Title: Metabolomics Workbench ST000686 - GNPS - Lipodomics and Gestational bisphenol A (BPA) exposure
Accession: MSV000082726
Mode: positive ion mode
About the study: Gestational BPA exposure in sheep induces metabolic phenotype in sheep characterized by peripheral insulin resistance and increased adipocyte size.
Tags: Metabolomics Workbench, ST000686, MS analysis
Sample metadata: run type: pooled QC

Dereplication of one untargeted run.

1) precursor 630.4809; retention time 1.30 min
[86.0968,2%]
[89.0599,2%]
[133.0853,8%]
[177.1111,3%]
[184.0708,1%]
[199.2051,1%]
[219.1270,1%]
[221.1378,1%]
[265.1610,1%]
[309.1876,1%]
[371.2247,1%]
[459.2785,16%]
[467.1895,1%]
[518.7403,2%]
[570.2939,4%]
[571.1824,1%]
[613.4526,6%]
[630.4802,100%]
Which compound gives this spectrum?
Ion C31H68NO11+, likely [M+NH4]+ of C31H64O11; structure open. Confidence 0.95.
Peak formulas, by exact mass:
- 630.4802: precursor
- 613.4526: C31H65O11+ loss of NH3
- 459.2785: C20H43O11+
- 371.2247: C16H35O9+
- 221.1378: C10H21O5+
- 199.2051: C13H27O+
- 177.1111: C8H17O4+
- 133.0853: C6H13O3+
- 89.0599: C4H9O2+
Chance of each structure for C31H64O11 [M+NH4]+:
- CCCCCCCCCCCOCCOCCOCCOCCOCCOCCOCCOCCOCCOCCO 22%
- CCCCCC(CCCCC)OCCOCCOCCOCCOCCOCCOCCOCCOCCOCCO 10%
- CCCCCCCCCC(C)OCCOCCOCCOCCOCCOCCOCCOCCOCCOCCO (in silico) 6%
- not listed 62%

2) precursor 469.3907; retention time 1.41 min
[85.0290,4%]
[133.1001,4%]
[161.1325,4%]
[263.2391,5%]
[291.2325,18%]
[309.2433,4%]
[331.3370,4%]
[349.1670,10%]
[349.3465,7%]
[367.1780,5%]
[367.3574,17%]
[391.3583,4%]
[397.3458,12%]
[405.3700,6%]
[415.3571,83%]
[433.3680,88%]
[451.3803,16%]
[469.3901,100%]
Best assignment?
Ion C28H53O5+, likely [M+H]+ of C28H52O5; structure open. Confidence 0.87.
Peak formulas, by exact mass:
- 469.3901: precursor
- 451.3803: C28H51O4+ loss of H2O
- 433.3680: C28H49O3+ loss of 2 H2O
- 415.3571: C28H47O2+ loss of 3 H2O
- 405.3700: C27H49O2+ loss of CH2O2 + H2O
- 397.3458: C28H45O+ loss of H8O4
- 391.3583: C26H47O2+ loss of C2H6O3
- 367.3574: C24H47O2+
- 349.3465: C24H45O+
- 331.3370: C24H43+
- 309.2433: C19H33O3+
- 263.2391: C18H31O+
- 161.1325: C12H17+
- 133.1001: C10H13+
- 85.0290: C4H5O2+

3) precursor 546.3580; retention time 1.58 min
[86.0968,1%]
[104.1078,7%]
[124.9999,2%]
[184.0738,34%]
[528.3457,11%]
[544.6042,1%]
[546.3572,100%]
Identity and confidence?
Level 3: LPC 20:3 | C28H52NO7P | [M+H]+.
Peak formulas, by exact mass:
- 546.3572: precursor
- 528.3457: C28H51NO6P+ loss of H2O
- 184.0738: C5H15NO4P+
- 124.9999: C2H6O4P+
- 104.1078: C5H14NO+

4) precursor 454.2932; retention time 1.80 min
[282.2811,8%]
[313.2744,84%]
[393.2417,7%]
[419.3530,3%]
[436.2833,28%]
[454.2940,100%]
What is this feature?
lysophosphatidylethanolamine; LPE 16:0; C21H44NO7P; [M+H]+.
Peak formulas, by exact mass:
- 454.2940: precursor
- 436.2833: C21H43NO6P+ loss of H2O
- 393.2417: C19H38O6P+ loss of C2H7NO
- 313.2744: C19H37O3+
- 282.2811: C18H36NO+

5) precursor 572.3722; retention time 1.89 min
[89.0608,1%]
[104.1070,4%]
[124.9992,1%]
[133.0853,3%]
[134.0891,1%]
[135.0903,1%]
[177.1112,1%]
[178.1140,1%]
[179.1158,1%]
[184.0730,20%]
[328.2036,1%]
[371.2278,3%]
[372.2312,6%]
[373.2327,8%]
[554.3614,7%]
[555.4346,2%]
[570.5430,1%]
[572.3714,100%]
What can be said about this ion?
lysophosphatidylcholine; LPC 22:4; C30H54NO7P; [M+H]+.
Peak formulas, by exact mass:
- 572.3714: precursor
- 554.3614: C30H53NO6P+ loss of H2O
- 373.2327: C16H38O7P+
- 372.2312: C19H35NO4P+
- 328.2036: C17H31NO3P+
- 184.0730: C5H15NO4P+
- 124.9992: C2H6O4P+
- 104.1070: C5H14NO+

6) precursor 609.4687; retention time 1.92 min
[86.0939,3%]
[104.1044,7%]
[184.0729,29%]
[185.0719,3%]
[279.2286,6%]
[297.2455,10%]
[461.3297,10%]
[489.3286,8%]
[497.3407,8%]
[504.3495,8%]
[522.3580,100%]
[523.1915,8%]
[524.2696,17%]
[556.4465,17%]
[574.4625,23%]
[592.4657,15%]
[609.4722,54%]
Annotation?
Unassigned.

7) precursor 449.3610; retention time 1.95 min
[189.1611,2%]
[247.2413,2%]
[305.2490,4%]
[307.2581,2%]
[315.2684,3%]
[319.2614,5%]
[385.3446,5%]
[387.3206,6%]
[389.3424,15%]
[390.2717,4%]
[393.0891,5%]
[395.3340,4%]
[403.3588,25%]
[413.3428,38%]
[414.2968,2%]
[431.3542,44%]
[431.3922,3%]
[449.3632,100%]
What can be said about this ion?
Formula only (level 4): C28H48O4, [M+H]+.
Peak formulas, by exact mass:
- 449.3632: precursor
- 431.3542: C28H47O3+ loss of H2O
- 413.3428: C28H45O2+ loss of 2 H2O
- 403.3588: C27H47O2+ loss of CH2O2
- 395.3340: C28H43O+ loss of 3 H2O
- 389.3424: C26H45O2+ loss of C2H4O2
- 385.3446: C27H45O+ loss of CH2O2 + H2O
- 319.2614: C21H35O2+
- 315.2684: C22H35O+
- 305.2490: C20H33O2+
- 247.2413: C18H31+

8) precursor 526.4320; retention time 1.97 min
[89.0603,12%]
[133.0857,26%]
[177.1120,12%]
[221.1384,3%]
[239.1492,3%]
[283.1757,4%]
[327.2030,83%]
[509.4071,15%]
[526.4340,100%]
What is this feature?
Ion C27H60NO8+, likely [M+NH4]+ of C27H56O8; structure open. Confidence 0.92.
Peak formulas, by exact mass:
- 526.4340: precursor
- 509.4071: C27H57O8+ loss of NH3
- 327.2030: C14H31O8+
- 283.1757: C12H27O7+

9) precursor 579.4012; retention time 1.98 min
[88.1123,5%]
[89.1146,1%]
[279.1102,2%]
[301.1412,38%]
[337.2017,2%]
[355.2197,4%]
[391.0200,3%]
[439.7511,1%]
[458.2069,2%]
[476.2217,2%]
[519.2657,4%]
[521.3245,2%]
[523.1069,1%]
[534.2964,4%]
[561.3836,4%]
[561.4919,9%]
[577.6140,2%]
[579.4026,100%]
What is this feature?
No annotation.

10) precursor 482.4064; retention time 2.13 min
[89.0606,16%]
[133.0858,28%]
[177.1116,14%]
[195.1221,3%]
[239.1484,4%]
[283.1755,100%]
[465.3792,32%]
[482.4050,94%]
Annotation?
Ion C25H56NO7+, likely [M+NH4]+ of C25H52O7; structure open. Likely class: Organooxygen compounds. Confidence 0.94.
Peak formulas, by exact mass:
- 482.4050: precursor
- 465.3792: C25H53O7+ loss of NH3
- 283.1755: C12H27O7+
Chance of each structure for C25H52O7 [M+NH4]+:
- CCCCCCCCCCCCCOCCOCCOCCOCCOCCOCCO 22%
- CCCCCCCCCCCC(C)OCCOCCOCCOCCOCCOCCO (in silico) 10%
- not listed 68%

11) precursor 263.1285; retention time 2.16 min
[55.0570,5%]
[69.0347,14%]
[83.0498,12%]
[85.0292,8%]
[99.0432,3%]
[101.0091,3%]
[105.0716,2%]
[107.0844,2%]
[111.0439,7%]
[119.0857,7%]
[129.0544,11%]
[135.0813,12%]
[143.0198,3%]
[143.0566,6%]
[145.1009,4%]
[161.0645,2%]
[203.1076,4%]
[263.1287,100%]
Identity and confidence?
Ion formula C15H19O4+; adduct and structure open. Confidence 0.91.
Peak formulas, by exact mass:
- 263.1287: precursor
- 203.1076: C13H15O2+ loss of C2H4O2
- 145.1009: C11H13+
- 135.0813: C9H11O+
- 129.0544: C6H9O3+
- 119.0857: C9H11+
- 111.0439: C6H7O2+
- 107.0844: C8H11+
- 99.0432: C5H7O2+
- 85.0292: C4H5O2+
- 83.0498: C5H7O+
- 69.0347: C4H5O+

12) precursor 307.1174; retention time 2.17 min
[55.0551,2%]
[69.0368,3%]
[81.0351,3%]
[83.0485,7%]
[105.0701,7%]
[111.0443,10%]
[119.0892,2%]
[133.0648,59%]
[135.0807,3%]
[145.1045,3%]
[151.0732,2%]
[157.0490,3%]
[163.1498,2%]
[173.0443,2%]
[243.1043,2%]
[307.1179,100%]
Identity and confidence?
Ion formula C16H19O6+; adduct and structure open. Confidence 0.96.
Peak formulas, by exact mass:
- 307.1179: precursor
- 157.0490: C7H9O4+
- 135.0807: C9H11O+
- 133.0648: C9H9O+
- 111.0443: C6H7O2+
- 105.0701: C8H9+
- 83.0485: C5H7O+

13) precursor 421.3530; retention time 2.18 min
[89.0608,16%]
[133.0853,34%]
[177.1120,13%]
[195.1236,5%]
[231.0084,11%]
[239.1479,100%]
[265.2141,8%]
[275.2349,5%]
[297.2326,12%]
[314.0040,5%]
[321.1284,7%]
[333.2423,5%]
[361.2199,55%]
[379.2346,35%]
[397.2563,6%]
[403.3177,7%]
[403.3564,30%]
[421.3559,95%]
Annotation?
Ion formula C23H49O6+; adduct and structure open. Another ion of the same compound would help confirm this. Confidence 0.94.
Peak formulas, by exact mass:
- 421.3559: precursor
- 239.1479: C10H23O6+
- 195.1236: C8H19O5+

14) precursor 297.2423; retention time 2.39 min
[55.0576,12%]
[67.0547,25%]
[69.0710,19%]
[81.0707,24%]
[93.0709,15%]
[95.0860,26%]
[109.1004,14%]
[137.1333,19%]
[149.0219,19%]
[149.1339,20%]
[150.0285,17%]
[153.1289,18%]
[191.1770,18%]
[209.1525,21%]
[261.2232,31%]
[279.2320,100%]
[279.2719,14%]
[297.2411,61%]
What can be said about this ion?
Ion C18H33O3+, likely [M+H]+ of C18H32O3; structure open. Confidence 0.84.
Peak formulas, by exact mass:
- 297.2411: precursor
- 279.2320: C18H31O2+ loss of H2O
- 261.2232: C18H29O+ loss of 2 H2O
- 209.1525: C13H21O2+ loss of C5H12O
- 137.1333: C10H17+
- 109.1004: C8H13+
- 95.0860: C7H11+
- 93.0709: C7H9+
- 81.0707: C6H9+
- 69.0710: C5H9+
- 67.0547: C5H7+

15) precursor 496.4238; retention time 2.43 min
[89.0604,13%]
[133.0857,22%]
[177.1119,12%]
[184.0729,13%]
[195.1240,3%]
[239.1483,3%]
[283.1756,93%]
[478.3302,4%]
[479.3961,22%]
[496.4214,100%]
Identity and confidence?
Ion C26H58NO7+, likely [M+NH4]+ of C26H54O7; structure open. Likely class: Organooxygen compounds. Confidence 0.99.
Peak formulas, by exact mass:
- 496.4214: precursor
- 479.3961: C26H55O7+ loss of NH3
- 283.1756: C12H27O7+
Chance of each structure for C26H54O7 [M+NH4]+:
- 3,6,9,12,15,18-Hexaoxadotriacontan-1-ol, CCCCCCCCCCCCCCOCCOCCOCCOCCOCCOCCO 30%
- CCCCCCCCCCCCC(C)OCCOCCOCCOCCOCCOCCO (in silico) 7%
- not listed 63%

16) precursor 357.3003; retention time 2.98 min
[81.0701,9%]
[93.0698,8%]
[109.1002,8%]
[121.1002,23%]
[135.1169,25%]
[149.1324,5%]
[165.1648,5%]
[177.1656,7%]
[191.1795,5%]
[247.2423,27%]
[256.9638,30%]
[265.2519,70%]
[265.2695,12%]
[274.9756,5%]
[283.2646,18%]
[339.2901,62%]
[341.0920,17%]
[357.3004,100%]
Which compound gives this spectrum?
Ion C21H41O4+, likely [M+H]+ of C21H40O4; structure open. Confidence 0.97.
Peak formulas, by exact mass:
- 357.3004: precursor
- 339.2901: C21H39O3+ loss of H2O
- 283.2646: C18H35O2+ loss of C3H6O2
- 265.2519: C18H33O+ loss of C3H8O3
- 247.2423: C18H31+
- 191.1795: C14H23+
- 165.1648: C12H21+
- 149.1324: C11H17+
- 135.1169: C10H15+
- 121.1002: C9H13+
- 109.1002: C8H13+
- 93.0698: C7H9+
- 81.0701: C6H9+

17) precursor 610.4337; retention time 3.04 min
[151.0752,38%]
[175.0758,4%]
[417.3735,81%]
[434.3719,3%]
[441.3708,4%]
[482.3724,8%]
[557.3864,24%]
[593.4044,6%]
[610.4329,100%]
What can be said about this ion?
Ion C34H60NO8+, likely [M+NH4]+ of C34H56O8; structure open. Confidence 1.00.
Peak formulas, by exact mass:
- 610.4329: precursor
- 593.4044: C34H57O8+ loss of NH3
- 557.3864: C34H53O6+ loss of 2 H2O + NH3
- 482.3724: C24H52NO8+
- 441.3708: C30H49O2+
- 417.3735: C28H49O2+
- 175.0758: C11H11O2+
- 151.0752: C9H11O2+
Chance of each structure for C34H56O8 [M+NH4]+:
- Cc1c(OC2OC(C(=O)O)C(O)C(O)C2O)cc2c(c1C)OC(C)(CCCC(C)CCCC(C)CCCC(C)C)CC2 (in silico) 19%
- not listed 81%

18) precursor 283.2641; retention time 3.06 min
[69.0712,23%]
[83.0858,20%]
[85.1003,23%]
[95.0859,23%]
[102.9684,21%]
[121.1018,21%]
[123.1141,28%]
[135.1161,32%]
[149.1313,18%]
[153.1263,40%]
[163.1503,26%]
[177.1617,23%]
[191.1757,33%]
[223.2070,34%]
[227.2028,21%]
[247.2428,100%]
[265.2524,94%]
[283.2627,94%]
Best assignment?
Ion formula C18H35O2+; adduct and structure open. May be an in-source fragment. Confidence 1.00.
Peak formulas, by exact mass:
- 283.2627: precursor
- 265.2524: C18H33O+ loss of H2O
- 247.2428: C18H31+ loss of 2 H2O
- 223.2070: C15H27O+ loss of C3H8O
- 153.1263: C10H17O+
- 149.1313: C11H17+
- 135.1161: C10H15+
- 121.1018: C9H13+
- 95.0859: C7H11+
- 85.1003: C6H13+
- 83.0858: C6H11+
- 69.0712: C5H9+

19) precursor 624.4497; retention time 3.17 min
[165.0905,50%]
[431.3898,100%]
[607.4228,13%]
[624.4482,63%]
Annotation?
Ion C35H62NO8+, likely [M+NH4]+ of C35H58O8; structure open. Confidence 1.00.
Peak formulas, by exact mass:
- 624.4482: precursor
- 607.4228: C35H59O8+ loss of NH3
- 431.3898: C29H51O2+
- 165.0905: C10H13O2+
Chance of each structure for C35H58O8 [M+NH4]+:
- Cc1c(C)c2c(c(C)c1OC1OC(C(=O)O)C(O)C(O)C1O)CCC(C)(CCCC(C)CCCC(C)CCCC(C)C)O2 (in silico) 23%
- not listed 77%

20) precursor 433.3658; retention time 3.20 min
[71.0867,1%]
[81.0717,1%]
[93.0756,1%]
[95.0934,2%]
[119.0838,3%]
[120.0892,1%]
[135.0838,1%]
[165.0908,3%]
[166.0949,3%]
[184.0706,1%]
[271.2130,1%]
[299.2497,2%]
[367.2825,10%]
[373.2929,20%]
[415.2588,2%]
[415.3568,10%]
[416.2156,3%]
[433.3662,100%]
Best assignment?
No annotation.

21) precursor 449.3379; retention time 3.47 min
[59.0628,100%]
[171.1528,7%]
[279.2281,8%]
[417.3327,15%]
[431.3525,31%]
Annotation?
No annotation.

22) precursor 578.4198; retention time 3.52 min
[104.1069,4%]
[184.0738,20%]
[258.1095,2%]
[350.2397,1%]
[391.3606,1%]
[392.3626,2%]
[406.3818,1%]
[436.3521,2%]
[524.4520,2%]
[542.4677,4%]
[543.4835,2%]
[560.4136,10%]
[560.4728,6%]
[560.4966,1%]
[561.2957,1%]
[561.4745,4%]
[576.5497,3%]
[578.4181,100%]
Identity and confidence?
Level 3: LPC 22:1 | C30H60NO7P | [M+H]+. Double-bond position and branching are not determined.
Peak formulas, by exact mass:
- 578.4181: precursor
- 436.3521: C23H51NO4P+
- 258.1095: C8H21NO6P+
- 184.0738: C5H15NO4P+
- 104.1069: C5H14NO+

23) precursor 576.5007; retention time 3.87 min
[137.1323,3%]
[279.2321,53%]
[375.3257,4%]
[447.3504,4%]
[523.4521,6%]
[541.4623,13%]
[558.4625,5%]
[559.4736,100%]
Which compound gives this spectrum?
Ion C36H66NO4+, likely [M+NH4]+ of C36H62O4; structure open. Confidence 0.97.
Peak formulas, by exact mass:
- 559.4736: C36H63O4+ loss of NH3
- 541.4623: C36H61O3+ loss of H2O + NH3
- 523.4521: C36H59O2+ loss of 2 H2O + NH3
- 375.3257: C25H43O2+
- 279.2321: C18H31O2+

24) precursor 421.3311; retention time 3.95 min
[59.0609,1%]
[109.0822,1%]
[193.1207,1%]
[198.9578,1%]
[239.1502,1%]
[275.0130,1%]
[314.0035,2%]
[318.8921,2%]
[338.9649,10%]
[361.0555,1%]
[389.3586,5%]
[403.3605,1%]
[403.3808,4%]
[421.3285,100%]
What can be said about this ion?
Unassigned.

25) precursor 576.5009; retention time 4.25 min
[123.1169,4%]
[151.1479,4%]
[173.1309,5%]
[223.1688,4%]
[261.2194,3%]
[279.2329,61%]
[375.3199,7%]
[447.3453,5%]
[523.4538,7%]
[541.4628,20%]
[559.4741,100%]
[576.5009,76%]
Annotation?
Ion C36H66NO4+, likely [M+NH4]+ of C36H62O4; structure open. Confidence 0.97.
Peak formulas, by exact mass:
- 576.5009: precursor
- 559.4741: C36H63O4+ loss of NH3
- 541.4628: C36H61O3+ loss of H2O + NH3
- 523.4538: C36H59O2+ loss of 2 H2O + NH3
- 447.3453: C28H47O4+
- 279.2329: C18H31O2+
- 223.1688: C14H23O2+
- 151.1479: C11H19+
- 123.1169: C9H15+

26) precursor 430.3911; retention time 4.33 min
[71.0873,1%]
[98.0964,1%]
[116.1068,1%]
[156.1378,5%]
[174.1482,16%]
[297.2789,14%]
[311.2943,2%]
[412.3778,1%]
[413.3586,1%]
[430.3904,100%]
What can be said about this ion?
Ion C25H52NO4+, likely [M+H]+ of C25H51NO4; structure open. Confidence 0.98.
Peak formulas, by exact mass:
- 430.3904: precursor
- 412.3778: C25H50NO3+ loss of H2O
- 311.2943: C20H39O2+
- 297.2789: C19H37O2+
- 174.1482: C9H20NO2+
- 156.1378: C9H18NO+
- 98.0964: C6H12N+
Chance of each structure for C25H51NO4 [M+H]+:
- CCCCCCCCCCCCCCCC(=O)OC(C)CN(CC(C)O)CC(C)O (in silico) 17%
- not listed 83%

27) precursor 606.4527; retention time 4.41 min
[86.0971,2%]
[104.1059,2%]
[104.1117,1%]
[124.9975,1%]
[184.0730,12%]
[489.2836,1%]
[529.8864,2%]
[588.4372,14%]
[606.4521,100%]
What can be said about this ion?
LPC 24:1, C32H64NO7P, [M+H]+; lysophosphatidylcholine by its class-specific fragments.
Peak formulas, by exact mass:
- 606.4521: precursor
- 588.4372: C32H63NO6P+ loss of H2O
- 184.0730: C5H15NO4P+
- 104.1059: C5H14NO+
- 86.0971: C5H12N+

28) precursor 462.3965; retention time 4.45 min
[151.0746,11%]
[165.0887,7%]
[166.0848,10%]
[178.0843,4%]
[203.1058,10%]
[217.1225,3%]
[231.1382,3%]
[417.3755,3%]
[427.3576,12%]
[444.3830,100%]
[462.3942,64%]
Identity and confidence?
Best ion formula, uncertain: C29H52NO3+. Confidence 0.67.
Peak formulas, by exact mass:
- 462.3942: precursor
- 444.3830: C29H50NO2+ loss of H2O
- 427.3576: C29H47O2+ loss of H2O + NH3
- 203.1058: C13H15O2+
- 151.0746: C9H11O2+

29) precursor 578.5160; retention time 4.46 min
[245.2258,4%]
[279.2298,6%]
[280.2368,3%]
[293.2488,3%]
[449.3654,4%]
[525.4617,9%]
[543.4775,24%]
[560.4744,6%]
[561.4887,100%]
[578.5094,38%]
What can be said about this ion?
Ion C36H68NO4+, likely [M+NH4]+ of C36H64O4; structure open. Confidence 0.85.
Peak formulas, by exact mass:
- 578.5094: precursor
- 561.4887: C36H65O4+ loss of NH3
- 543.4775: C36H63O3+ loss of H2O + NH3
- 449.3654: C28H49O4+
- 279.2298: C18H31O2+
- 245.2258: C18H29+
Chance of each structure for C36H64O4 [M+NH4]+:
- CCCCCCC1C=CC(CCCCCCCC(=O)O)C(C=CCCCCCCCC(=O)O)C1CCCCCC 30%
- CCCCCC=CCC1C(CCCCCC)C=CC(CCCCCCCC(=O)O)C1CCCCCCCC(=O)O 13%
- CCCCCC1C=CC(CCCCCCCCC(=O)O)C(C=CCCCCCCCCC(=O)O)C1CCCCC 9%
- not listed 48%
